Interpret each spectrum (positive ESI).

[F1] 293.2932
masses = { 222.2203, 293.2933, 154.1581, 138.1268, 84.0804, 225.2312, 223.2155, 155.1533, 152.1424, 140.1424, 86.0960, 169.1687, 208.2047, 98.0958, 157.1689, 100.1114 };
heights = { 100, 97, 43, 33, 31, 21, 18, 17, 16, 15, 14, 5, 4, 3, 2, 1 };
annotation = ["C15H28N+ (C4H9N lost)", "C19H37N2+ (precursor)", "C10H20N+ (C9H17N lost)", "C9H16N+ (C10H21N lost)", "C5H10N+", "C14H29N2+ (C5H8 lost)", "C14H27N2+ (C5H10 lost)", "C9H19N2+ (C10H18 lost)", "C10H18N+ (C9H19N lost)", "C9H18N+ (C10H19N lost)", "C5H12N+", "C10H21N2+ (C9H16 lost)", "C14H26N+ (C5H11N lost)", "", "", ""]
Which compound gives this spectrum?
Composition C19H37N2+; not identified further. Elutes at 3.6 min.

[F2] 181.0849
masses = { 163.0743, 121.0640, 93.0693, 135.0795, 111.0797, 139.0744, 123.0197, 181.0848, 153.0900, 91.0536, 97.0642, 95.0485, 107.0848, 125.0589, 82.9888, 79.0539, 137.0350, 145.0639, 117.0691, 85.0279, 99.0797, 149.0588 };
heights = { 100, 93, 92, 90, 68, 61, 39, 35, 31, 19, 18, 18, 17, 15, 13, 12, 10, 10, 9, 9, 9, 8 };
annotation = ["C10H11O2+ (H2O lost)", "C8H9O+ (C2H4O2 lost)", "C7H9+ (C3H4O3 lost)", "C9H11O+ (CH2O2 lost)", "C7H11O+ (C3H2O2 lost)", "C8H11O2+ (C2H2O lost)", "", "C10H13O3+ (precursor)", "C9H13O2+ (CO lost)", "C7H7+ (C3H6O3 lost)", "C6H9O+ (C4H4O2 lost)", "C6H7O+ (C4H6O2 lost)", "C8H11+ (C2H2O3 lost)", "C7H9O2+ (C3H4O lost)", "", "C6H7+ (C4H6O3 lost)", "", "C10H9O+ (2 H2O lost)", "C9H9+ (CH2O2 + H2O lost)", "C4H5O2+ (C6H8O lost)", "C6H11O+ (C4H2O2 lost)", "C9H9O2+ (CH4O lost)"]
Which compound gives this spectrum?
Composition C10H13O3+; not identified further. Elutes at 3.7 min.

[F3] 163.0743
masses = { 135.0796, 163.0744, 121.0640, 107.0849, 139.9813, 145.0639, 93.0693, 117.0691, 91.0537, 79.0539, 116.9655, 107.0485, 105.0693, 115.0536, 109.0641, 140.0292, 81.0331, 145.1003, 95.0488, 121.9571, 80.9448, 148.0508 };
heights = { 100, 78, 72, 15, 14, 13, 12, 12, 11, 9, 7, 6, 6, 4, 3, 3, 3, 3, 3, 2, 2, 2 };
annotation = ["C9H11O+ (CO lost)", "C10H11O2+ (precursor)", "C8H9O+ (C2H2O lost)", "C8H11+ (C2O2 lost)", "", "C10H9O+ (H2O lost)", "C7H9+ (C3H2O2 lost)", "C9H9+ (CH2O2 lost)", "C7H7+ (C3H4O2 lost)", "C6H7+ (C4H4O2 lost)", "", "C7H7O+ (C3H4O lost)", "C8H9+ (C2H2O2 lost)", "C9H7+ (CH4O2 lost)", "", "", "", "", "", "", "", ""]
Identity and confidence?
Composition C10H11O2+; not identified further. May be an in-source fragment. Elutes at 3.7 min.

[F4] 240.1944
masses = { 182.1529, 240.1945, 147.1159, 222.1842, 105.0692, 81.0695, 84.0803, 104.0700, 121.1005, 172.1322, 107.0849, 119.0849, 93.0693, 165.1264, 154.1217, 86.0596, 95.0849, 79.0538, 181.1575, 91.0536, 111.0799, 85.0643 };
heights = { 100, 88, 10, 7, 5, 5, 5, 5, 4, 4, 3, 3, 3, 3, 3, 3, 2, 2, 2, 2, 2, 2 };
annotation = ["C11H20NO+ (C3H6O lost)", "C14H26NO2+ (precursor)", "C11H15+ (C3H11NO2 lost)", "C14H24NO+ (H2O lost)", "C8H9+ (C6H17NO2 lost)", "C6H9+ (C8H17NO2 lost)", "C5H10N+ (C9H16O2 lost)", "C4H10NO2+ (C10H16 lost)", "C9H13+ (C5H13NO2 lost)", "C9H18NO2+ (C5H8 lost)", "", "", "", "", "", "", "", "", "", "", "", ""]
Which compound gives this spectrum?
Composition C14H26NO2+; not identified further. Elutes at 3.7 min.

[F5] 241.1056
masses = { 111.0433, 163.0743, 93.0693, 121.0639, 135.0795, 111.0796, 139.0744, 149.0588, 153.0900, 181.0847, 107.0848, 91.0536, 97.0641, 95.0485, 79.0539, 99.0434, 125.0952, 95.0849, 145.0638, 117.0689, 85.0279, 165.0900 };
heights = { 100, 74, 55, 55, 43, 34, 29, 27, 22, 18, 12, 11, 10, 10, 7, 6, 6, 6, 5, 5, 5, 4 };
annotation = ["C6H7O2+ (C6H10O3 lost)", "C10H11O2+ (C2H6O3 lost)", "C7H9+ (C5H8O5 lost)", "C8H9O+ (C4H8O4 lost)", "C9H11O+ (C3H6O4 lost)", "C7H11O+ (C5H6O4 lost)", "C8H11O2+ (C4H6O3 lost)", "C9H9O2+ (C3H8O3 lost)", "C9H13O2+ (C3H4O3 lost)", "C10H13O3+ (C2H4O2 lost)", "C8H11+ (C4H6O5 lost)", "C7H7+ (C5H10O5 lost)", "C6H9O+ (C6H8O4 lost)", "C6H7O+ (C6H10O4 lost)", "C6H7+ (C6H10O5 lost)", "C5H7O2+ (C7H10O3 lost)", "C8H13O+ (C4H4O4 lost)", "C7H11+ (C5H6O5 lost)", "C10H9O+ (C2H8O4 lost)", "C9H9+ (C3H8O5 lost)", "C4H5O2+ (C8H12O3 lost)", "C10H13O2+ (C2H4O3 lost)"]
What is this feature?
Ion C12H17O5+, likely [M+H]+ of C12H16O5; structure open. Elutes at 3.7 min.

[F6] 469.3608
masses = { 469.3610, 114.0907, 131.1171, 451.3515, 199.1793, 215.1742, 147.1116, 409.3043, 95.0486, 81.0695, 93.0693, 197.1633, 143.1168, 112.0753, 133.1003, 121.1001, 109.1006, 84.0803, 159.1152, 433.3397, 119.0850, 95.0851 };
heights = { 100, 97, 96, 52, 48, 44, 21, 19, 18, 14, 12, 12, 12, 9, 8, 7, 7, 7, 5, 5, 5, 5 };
annotation = ["C26H49N2O5+ (precursor)", "C6H12NO+", "C6H15N2O+", "", "C11H23N2O+", "C11H23N2O2+", "C6H15N2O2+", "C23H41N2O4+ (C3H8O lost)", "C6H7O+", "C6H9+", "C7H9+", "C11H21N2O+", "C7H15N2O+", "C6H10NO+", "C10H13+", "C9H13+", "C8H13+", "C5H10N+", "C12H15+", "C26H45N2O3+ (2 H2O lost)", "C9H11+", "C7H11+"]
Identity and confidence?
Composition C26H49N2O5+; not identified further. Elutes at 3.7 min.

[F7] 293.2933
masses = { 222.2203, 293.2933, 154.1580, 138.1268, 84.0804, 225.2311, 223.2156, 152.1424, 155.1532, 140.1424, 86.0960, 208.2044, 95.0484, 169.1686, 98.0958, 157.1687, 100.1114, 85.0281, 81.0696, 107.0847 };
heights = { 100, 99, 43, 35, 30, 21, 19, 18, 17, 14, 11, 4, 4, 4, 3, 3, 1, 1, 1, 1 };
annotation = ["C15H28N+ (C4H9N lost)", "C19H37N2+ (precursor)", "C10H20N+ (C9H17N lost)", "C9H16N+ (C10H21N lost)", "C5H10N+", "C14H29N2+ (C5H8 lost)", "C14H27N2+ (C5H10 lost)", "C10H18N+ (C9H19N lost)", "C9H19N2+ (C10H18 lost)", "C9H18N+ (C10H19N lost)", "C5H12N+", "C14H26N+ (C5H11N lost)", "", "", "", "", "", "", "", ""]
What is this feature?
Composition C19H37N2+; not identified further. Elutes at 3.7 min.

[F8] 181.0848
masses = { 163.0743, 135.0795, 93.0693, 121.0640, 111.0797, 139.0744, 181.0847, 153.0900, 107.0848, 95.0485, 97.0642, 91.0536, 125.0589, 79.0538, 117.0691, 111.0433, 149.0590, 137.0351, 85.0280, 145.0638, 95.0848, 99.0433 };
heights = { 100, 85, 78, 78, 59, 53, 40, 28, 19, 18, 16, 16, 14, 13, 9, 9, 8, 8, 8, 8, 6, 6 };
annotation = ["C10H11O2+ (H2O lost)", "C9H11O+ (CH2O2 lost)", "C7H9+ (C3H4O3 lost)", "C8H9O+ (C2H4O2 lost)", "C7H11O+ (C3H2O2 lost)", "C8H11O2+ (C2H2O lost)", "C10H13O3+ (precursor)", "C9H13O2+ (CO lost)", "C8H11+ (C2H2O3 lost)", "C6H7O+ (C4H6O2 lost)", "C6H9O+ (C4H4O2 lost)", "C7H7+ (C3H6O3 lost)", "C7H9O2+ (C3H4O lost)", "C6H7+ (C4H6O3 lost)", "C9H9+ (CH2O2 + H2O lost)", "C6H7O2+ (C4H6O lost)", "C9H9O2+ (CH4O lost)", "", "C4H5O2+ (C6H8O lost)", "C10H9O+ (2 H2O lost)", "C7H11+ (C3H2O3 lost)", "C5H7O2+ (C5H6O lost)"]
Identity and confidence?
Composition C10H13O3+; not identified further. May be an in-source fragment of F5. Elutes at 3.8 min.

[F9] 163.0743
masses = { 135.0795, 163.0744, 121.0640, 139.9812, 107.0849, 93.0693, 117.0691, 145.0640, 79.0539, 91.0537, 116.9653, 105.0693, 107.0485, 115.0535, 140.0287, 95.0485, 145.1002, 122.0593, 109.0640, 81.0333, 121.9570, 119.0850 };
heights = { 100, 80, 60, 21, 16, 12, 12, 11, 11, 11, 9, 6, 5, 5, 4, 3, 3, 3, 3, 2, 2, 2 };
annotation = ["C9H11O+ (CO lost)", "C10H11O2+ (precursor)", "C8H9O+ (C2H2O lost)", "", "C8H11+ (C2O2 lost)", "C7H9+ (C3H2O2 lost)", "C9H9+ (CH2O2 lost)", "C10H9O+ (H2O lost)", "C6H7+ (C4H4O2 lost)", "C7H7+ (C3H4O2 lost)", "", "C8H9+ (C2H2O2 lost)", "C7H7O+ (C3H4O lost)", "C9H7+ (CH4O2 lost)", "", "", "", "", "", "", "", ""]
Which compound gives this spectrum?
Composition C10H11O2+; not identified further. Possibly an in-source product of F5. Elutes at 3.8 min.

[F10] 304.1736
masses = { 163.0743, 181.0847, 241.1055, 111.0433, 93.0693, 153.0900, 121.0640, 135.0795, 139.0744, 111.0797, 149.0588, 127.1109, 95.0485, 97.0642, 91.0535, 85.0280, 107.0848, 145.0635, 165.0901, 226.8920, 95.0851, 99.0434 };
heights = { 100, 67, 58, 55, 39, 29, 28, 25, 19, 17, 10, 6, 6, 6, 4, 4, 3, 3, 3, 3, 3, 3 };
annotation = ["C10H11O2+ (C4H15NO4 lost)", "", "C12H17O5+ (C2H9NO lost)", "C6H7O2+ (C8H19NO4 lost)", "C7H9+", "C9H13O2+ (C5H13NO4 lost)", "C8H9O+ (C6H17NO5 lost)", "C9H11O+ (C5H15NO5 lost)", "C8H11O2+ (C6H15NO4 lost)", "C7H11O+ (C7H15NO5 lost)", "C9H9O2+ (C5H17NO4 lost)", "C8H15O+ (C6H11NO5 lost)", "C6H7O+", "C6H9O+", "", "", "", "", "", "", "", ""]
Identity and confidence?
Ion C14H26NO6+, likely [M+NH4]+ of C14H22O6; structure open. Elutes at 3.8 min.

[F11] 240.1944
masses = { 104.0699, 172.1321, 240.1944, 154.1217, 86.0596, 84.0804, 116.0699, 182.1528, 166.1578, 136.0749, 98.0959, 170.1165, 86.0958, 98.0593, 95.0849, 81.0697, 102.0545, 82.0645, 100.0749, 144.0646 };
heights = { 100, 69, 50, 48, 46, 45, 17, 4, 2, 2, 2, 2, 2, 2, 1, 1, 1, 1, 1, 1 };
annotation = ["C4H10NO2+ (C10H16 lost)", "C9H18NO2+ (C5H8 lost)", "C14H26NO2+ (precursor)", "C9H16NO+ (C5H10O lost)", "C4H8NO+ (C10H18O lost)", "C5H10N+ (C9H16O2 lost)", "C5H10NO2+ (C9H16 lost)", "", "", "", "", "", "", "", "", "", "", "", "", ""]
Identity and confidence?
Composition C14H26NO2+; not identified further. Elutes at 3.8 min.

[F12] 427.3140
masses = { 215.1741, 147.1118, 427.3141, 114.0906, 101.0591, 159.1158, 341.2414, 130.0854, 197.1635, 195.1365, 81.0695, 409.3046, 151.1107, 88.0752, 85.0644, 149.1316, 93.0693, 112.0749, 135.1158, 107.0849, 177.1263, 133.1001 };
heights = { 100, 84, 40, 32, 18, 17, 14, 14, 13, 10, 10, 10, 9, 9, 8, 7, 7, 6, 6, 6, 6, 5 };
annotation = ["C11H23N2O2+", "C6H15N2O2+", "C23H43N2O5+ (precursor)", "C6H12NO+", "C5H9O2+", "C12H15+", "C18H33N2O4+ (C5H10O lost)", "C6H12NO2+", "C11H21N2O+", "C12H19O2+", "C6H9+", "C23H41N2O4+ (H2O lost)", "C10H15O+", "C4H10NO+", "C5H9O+", "C11H17+", "C7H9+", "C6H10NO+", "C10H15+", "C8H11+", "C12H17O+", "C10H13+"]
Identity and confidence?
Ion C23H43N2O5+, likely [M+H]+ of C23H42N2O5; structure open. Elutes at 3.8 min.

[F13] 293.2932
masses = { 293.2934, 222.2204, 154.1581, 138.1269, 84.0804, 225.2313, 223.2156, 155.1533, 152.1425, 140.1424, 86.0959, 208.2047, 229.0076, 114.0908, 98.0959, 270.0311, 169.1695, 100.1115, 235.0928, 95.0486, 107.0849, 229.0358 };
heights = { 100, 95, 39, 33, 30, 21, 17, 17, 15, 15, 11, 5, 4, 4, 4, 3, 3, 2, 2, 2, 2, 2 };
annotation = ["C19H37N2+ (precursor)", "C15H28N+ (C4H9N lost)", "C10H20N+ (C9H17N lost)", "C9H16N+ (C10H21N lost)", "C5H10N+", "C14H29N2+ (C5H8 lost)", "C14H27N2+ (C5H10 lost)", "C9H19N2+ (C10H18 lost)", "C10H18N+ (C9H19N lost)", "C9H18N+ (C10H19N lost)", "C5H12N+", "C14H26N+ (C5H11N lost)", "", "", "", "", "", "", "", "", "", ""]
What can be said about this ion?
Composition C19H37N2+; not identified further. Elutes at 3.8 min.

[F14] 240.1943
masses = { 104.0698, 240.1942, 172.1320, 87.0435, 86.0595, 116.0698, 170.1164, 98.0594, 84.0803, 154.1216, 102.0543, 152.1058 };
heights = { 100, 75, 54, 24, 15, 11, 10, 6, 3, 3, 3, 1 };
annotation = ["C4H10NO2+ (C10H16 lost)", "C14H26NO2+ (precursor)", "C9H18NO2+ (C5H8 lost)", "C4H7O2+ (C10H19N lost)", "C4H8NO+ (C10H18O lost)", "C5H10NO2+ (C9H16 lost)", "C9H16NO2+ (C5H10 lost)", "C5H8NO+ (C9H18O lost)", "", "", "", ""]
Annotation?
Composition C14H26NO2+; not identified further. Elutes at 3.9 min.

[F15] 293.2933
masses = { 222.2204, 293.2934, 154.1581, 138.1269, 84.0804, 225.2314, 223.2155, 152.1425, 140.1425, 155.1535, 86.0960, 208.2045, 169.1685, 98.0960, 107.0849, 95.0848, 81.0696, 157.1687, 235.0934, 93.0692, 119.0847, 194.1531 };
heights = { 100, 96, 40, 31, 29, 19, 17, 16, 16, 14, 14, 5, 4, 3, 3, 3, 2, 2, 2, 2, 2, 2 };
annotation = ["C15H28N+ (C4H9N lost)", "C19H37N2+ (precursor)", "C10H20N+ (C9H17N lost)", "C9H16N+ (C10H21N lost)", "C5H10N+", "C14H29N2+ (C5H8 lost)", "C14H27N2+ (C5H10 lost)", "C10H18N+ (C9H19N lost)", "C9H18N+ (C10H19N lost)", "C9H19N2+ (C10H18 lost)", "C5H12N+", "C14H26N+ (C5H11N lost)", "", "", "", "", "", "", "", "", "", ""]
What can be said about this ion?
Composition C19H37N2+; not identified further. Elutes at 3.9 min.

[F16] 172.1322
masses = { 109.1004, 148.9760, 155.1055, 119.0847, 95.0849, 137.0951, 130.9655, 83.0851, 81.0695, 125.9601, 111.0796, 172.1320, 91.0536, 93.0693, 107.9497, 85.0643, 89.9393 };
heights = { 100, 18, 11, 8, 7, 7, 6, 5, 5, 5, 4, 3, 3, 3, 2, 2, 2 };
annotation = ["C8H13+ (CH5NO2 lost)", "", "C9H15O2+ (NH3 lost)", "C9H11+ (2 H2O + NH3 lost)", "C7H11+ (C2H7NO2 lost)", "C9H13O+ (H2O + NH3 lost)", "", "C6H11+ (C3H7NO2 lost)", "C6H9+ (C3H9NO2 lost)", "", "", "C9H18NO2+ (precursor)", "", "", "", "", ""]
Annotation?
Composition C9H18NO2+; not identified further. Elutes at 4.0 min.

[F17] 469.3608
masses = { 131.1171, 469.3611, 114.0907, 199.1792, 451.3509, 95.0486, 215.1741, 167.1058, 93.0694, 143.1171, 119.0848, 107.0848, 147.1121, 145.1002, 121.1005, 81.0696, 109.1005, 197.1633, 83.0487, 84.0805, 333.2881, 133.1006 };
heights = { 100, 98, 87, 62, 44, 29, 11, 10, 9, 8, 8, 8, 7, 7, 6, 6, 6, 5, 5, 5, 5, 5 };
annotation = ["C6H15N2O+", "C26H49N2O5+ (precursor)", "C6H12NO+", "C11H23N2O+", "C26H47N2O4+ (H2O lost)", "C6H7O+", "C11H23N2O2+", "C10H15O2+", "C7H9+", "C7H15N2O+", "C9H11+", "C8H11+", "C6H15N2O2+", "C11H13+", "C9H13+", "C6H9+", "C8H13+", "C11H21N2O+", "C5H7O+", "C5H10N+", "C21H37N2O+ (C5H12O4 lost)", "C10H13+"]
Which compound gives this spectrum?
Composition C26H49N2O5+; not identified further. Elutes at 4.1 min.

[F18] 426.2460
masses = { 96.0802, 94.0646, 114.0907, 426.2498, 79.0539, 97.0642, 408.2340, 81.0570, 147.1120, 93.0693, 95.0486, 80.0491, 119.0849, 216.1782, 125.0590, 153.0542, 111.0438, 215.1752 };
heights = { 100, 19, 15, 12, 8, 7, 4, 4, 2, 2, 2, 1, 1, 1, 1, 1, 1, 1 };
annotation = ["C6H10N+", "C6H8N+", "C6H12NO+", "C22H36NO7+ (precursor)", "C6H7+", "C6H9O+", "", "", "", "", "", "", "", "", "", "", "", ""]
Identity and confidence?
Precursor ion composition C22H36NO7+; no structure assigned. Elutes at 4.1 min.

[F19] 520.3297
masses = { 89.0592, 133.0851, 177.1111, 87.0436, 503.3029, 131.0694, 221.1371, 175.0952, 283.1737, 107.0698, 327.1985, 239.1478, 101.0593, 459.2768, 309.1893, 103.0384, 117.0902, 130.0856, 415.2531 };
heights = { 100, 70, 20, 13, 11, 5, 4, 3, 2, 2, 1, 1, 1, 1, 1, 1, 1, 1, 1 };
annotation = ["C4H9O2+ (piece *CCOCCO)", "C6H13O3+ (piece *CCOCCOCCO)", "C8H17O4+ (piece *CCOCCOCCOCCO)", "C4H7O2+", "C22H47O12+ (NH3 lost)", "C6H11O3+", "C10H21O5+ (piece *CCOCCOCCOCCOCCO)", "C8H15O4+", "", "", "", "", "", "", "", "", "", "", ""]
Which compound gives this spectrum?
[M+NH4]+, C22H46O12, O(CCOCCOCCO)CCOCCOCCOCCOCCOCCOCCOCCO, undecaethylene glycol [level 2]. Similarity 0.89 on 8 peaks. Elutes at 4.1 min.

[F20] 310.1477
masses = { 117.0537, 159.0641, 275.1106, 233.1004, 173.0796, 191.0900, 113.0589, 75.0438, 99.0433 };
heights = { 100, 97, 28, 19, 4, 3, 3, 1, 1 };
annotation = ["C5H9O3+ (C7H15NO5 lost)", "C7H11O4+ (C5H13NO4 lost)", "C12H19O7+ (H2O + NH3 lost)", "C10H17O6+ (C2H7NO2 lost)", "C8H13O4+ (C4H11NO4 lost)", "", "", "", ""]
What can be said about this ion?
Composition C12H24NO8+; not identified further. Elutes at 4.2 min.

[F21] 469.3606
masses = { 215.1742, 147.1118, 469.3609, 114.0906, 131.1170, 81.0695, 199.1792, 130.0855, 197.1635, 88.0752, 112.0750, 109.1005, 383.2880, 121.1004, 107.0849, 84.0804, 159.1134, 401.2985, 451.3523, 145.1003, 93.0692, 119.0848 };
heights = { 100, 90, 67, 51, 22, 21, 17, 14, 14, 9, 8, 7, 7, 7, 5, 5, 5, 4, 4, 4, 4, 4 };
annotation = ["C11H23N2O2+", "C6H15N2O2+", "C26H49N2O5+ (precursor)", "C6H12NO+", "C6H15N2O+", "C6H9+", "C11H23N2O+", "C6H12NO2+", "C11H21N2O+", "C4H10NO+", "C6H10NO+", "C8H13+", "C21H39N2O4+ (C5H10O lost)", "C9H13+", "C8H11+", "C5H10N+", "", "C21H41N2O5+ (C5H8 lost)", "", "C11H13+", "C7H9+", "C9H11+"]
Which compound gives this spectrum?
Ion C26H49N2O5+, likely [M+H]+ of C26H48N2O5; structure open. Elutes at 4.2 min.

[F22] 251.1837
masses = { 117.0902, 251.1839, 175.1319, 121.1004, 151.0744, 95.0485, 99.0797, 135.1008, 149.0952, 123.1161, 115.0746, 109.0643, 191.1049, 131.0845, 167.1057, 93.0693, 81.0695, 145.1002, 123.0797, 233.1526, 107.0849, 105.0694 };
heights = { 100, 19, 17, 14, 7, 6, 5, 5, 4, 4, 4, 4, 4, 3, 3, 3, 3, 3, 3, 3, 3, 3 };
annotation = ["C6H13O2+ (C6H14O3 lost)", "C12H27O5+ (precursor)", "C9H19O3+ (C3H8O2 lost)", "C9H13+ (C3H14O5 lost)", "", "C6H7O+ (C6H20O4 lost)", "C6H11O+ (C6H16O4 lost)", "C6H15O3+ (C6H12O2 lost)", "C10H13O+ (C2H14O4 lost)", "", "", "", "", "", "", "", "", "", "", "", "", ""]
Annotation?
Ion C12H27O5+, likely [M+H]+ of C12H26O5; structure open. Elutes at 4.2 min.
Candidates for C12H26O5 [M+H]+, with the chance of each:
Tetrapropylene glycol, CC(O)COC(C)COC(C)COC(C)CO, p=0.16
3-[3-[3-(3-hydroxypropoxy)propoxy]propoxy]propan-1-ol, OCCCOCCCOCCCOCCCO, p=0.07
CC(O)COC(C)COCC(C)OCC(C)O, p=0.06
CC(O)COCC(C)OC(C)COCC(C)O, p=0.04
not listed, p=0.67

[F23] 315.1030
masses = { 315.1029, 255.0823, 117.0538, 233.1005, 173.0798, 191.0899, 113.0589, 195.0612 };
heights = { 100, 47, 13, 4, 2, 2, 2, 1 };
annotation = ["C12H20NaO8+ (precursor)", "C10H16NaO6+ (C2H4O2 lost)", "C5H9O3+ (C7H11NaO5 lost)", "C10H17O6+ (C2H3NaO2 lost)", "", "", "", ""]
Which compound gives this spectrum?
Ion C12H20NaO8+, likely [M+Na]+ of C12H20O8; structure open. Class: Glycerolipids. Elutes at 4.3 min.
Candidates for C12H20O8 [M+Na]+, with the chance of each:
[3-(2,3-diacetyloxypropoxy)-2-hydroxypropyl] acetate, CC(=O)OCC(O)COCC(COC(C)=O)OC(C)=O, p=0.33
CC(=O)OCC(COCC(CO)OC(C)=O)OC(C)=O, p=0.16
[2-(2,3-diacetyloxypropoxy)-3-hydroxypropyl] acetate, CC(=O)OCC(CO)OCC(COC(C)=O)OC(C)=O, p=0.09
[3-acetyloxy-2-(2-acetyloxy-1-methoxyethoxy)propyl] acetate, COC(COC(C)=O)OC(COC(C)=O)COC(C)=O, p=0.03
not listed, p=0.39

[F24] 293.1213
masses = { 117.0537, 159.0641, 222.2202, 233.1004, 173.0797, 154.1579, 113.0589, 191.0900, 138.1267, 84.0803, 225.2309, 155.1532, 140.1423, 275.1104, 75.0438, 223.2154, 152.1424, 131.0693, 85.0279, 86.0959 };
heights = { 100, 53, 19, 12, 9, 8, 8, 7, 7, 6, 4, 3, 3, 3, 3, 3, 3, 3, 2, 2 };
annotation = ["C5H9O3+ (C7H12O5 lost)", "C7H11O4+ (C5H10O4 lost)", "", "C10H17O6+ (C2H4O2 lost)", "C8H13O4+ (C4H8O4 lost)", "", "C6H9O2+ (C6H12O6 lost)", "C8H15O5+ (C4H6O3 lost)", "", "", "", "", "", "", "", "", "", "", "", ""]
Which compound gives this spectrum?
Ion C12H21O8+, likely [M+H]+ of C12H20O8; structure open. Class: Glycerolipids. Elutes at 4.3 min.
Candidates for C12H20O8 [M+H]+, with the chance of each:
[3-(2,3-diacetyloxypropoxy)-2-hydroxypropyl] acetate, CC(=O)OCC(O)COCC(COC(C)=O)OC(C)=O, p=0.18
CC(=O)OCC(COCC(CO)OC(C)=O)OC(C)=O, p=0.15
[2-(2,3-diacetyloxypropoxy)-3-hydroxypropyl] acetate, CC(=O)OCC(CO)OCC(COC(C)=O)OC(C)=O, p=0.10
not listed, p=0.57

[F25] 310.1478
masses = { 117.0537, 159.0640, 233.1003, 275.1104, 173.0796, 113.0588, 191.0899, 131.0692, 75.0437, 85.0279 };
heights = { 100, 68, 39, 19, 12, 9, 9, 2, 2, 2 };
annotation = ["C5H9O3+ (C7H15NO5 lost)", "C7H11O4+ (C5H13NO4 lost)", "C10H17O6+ (C2H7NO2 lost)", "C12H19O7+ (H2O + NH3 lost)", "C8H13O4+ (C4H11NO4 lost)", "C6H9O2+ (C6H15NO6 lost)", "C8H15O5+ (C4H9NO3 lost)", "", "", ""]
Annotation?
Composition C12H24NO8+; not identified further. Class: Glycerolipids. Elutes at 4.3 min.

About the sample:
Source given for the study: environmental samples
MS platform: Q Exactive
Preparation in this study: PPL solid-phase extraction of seawater and aerosol samples, methanol elution, LC-MS on Q Exactive.
Study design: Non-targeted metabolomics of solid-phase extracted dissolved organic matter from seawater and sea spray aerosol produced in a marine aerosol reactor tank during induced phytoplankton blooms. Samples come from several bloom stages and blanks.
Sample: time: bloom 1; extract: PPL solid-phase extraction, methanol elution
Project: IIN - MART2018 Sea Spray Aerosol
MassIVE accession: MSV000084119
